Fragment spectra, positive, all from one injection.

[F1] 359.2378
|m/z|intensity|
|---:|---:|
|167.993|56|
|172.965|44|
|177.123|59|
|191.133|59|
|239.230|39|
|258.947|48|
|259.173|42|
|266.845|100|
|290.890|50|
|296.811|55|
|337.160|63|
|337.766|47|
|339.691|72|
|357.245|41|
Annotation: Unassigned. It comes off at 4.2 min.

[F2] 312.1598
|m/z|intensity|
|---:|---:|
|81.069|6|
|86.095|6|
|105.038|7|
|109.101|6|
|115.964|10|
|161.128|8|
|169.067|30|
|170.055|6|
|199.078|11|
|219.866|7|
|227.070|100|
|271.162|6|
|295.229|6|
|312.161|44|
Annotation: Composition C19H22NO3+; not identified further. It comes off at 4.2 min.
Fragment ions: 312.161 = C19H22NO3+ precursor | 227.070 = C14H11O3+ (C5H11N lost) | 199.078 = C13H11O2+ (C6H11NO lost) | 109.101 = C8H13+ | 86.095 = C5H12N+ | 81.069 = C6H9+

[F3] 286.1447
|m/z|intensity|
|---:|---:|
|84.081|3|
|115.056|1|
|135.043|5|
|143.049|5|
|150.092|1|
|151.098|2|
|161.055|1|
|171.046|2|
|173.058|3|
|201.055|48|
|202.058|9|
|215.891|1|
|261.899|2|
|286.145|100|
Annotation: Tentative: Piperine (C17H19NO3, [M+H]+), O=C(C=CC=Cc1ccc2c(c1)OCO2)N1CCCCC1, or a close isomer. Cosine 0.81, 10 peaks. It comes off at 3.9 min.
Fragment ions: 286.145 = C17H20NO3+ precursor | 201.055 = C12H9O3+ (C5H11N lost) | 171.046 = C11H7O2+ (C6H13NO lost) | 150.092 = C9H12NO+ (C8H8O2 lost) | 143.049 = C10H7O+ (C7H13NO2 lost) | 135.043 = C8H7O2+ (C9H13NO lost) | 115.056 = C9H7+ (C8H13NO3 lost) | 84.081 = C5H10N+

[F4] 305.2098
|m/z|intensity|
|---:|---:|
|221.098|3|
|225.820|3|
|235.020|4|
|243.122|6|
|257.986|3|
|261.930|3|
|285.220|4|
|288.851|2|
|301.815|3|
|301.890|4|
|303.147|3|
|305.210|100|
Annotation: No annotation. It comes off at 4.4 min.

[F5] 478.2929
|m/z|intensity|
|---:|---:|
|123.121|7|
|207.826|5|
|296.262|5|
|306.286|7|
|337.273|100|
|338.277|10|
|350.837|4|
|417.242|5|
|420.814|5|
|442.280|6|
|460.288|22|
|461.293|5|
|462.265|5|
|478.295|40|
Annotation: lysophosphatidylethanolamine; LPE 18:2; C23H44NO7P; [M+H]+. It comes off at 4.2 min.
Fragment ions: 478.295 = C23H45NO7P+ precursor | 462.265 = C22H41NO7P+ (CH4 lost) | 417.242 = C21H38O6P+ (C2H7NO lost) | 337.273 = C21H37O3+ (C2H8NO4P lost)

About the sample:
Sample origin: Homo sapiens
Mass spectrometer: maXis
Preparation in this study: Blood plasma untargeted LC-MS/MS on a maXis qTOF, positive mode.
Time: 005 min after dosing
Treatment: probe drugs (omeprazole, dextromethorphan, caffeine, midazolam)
Material: blood plasma
Method: LC-MS/MS positive mode maXis
Clinical group: before antibiotics
Project: INN - Drug Metabolism Blood
Keywords: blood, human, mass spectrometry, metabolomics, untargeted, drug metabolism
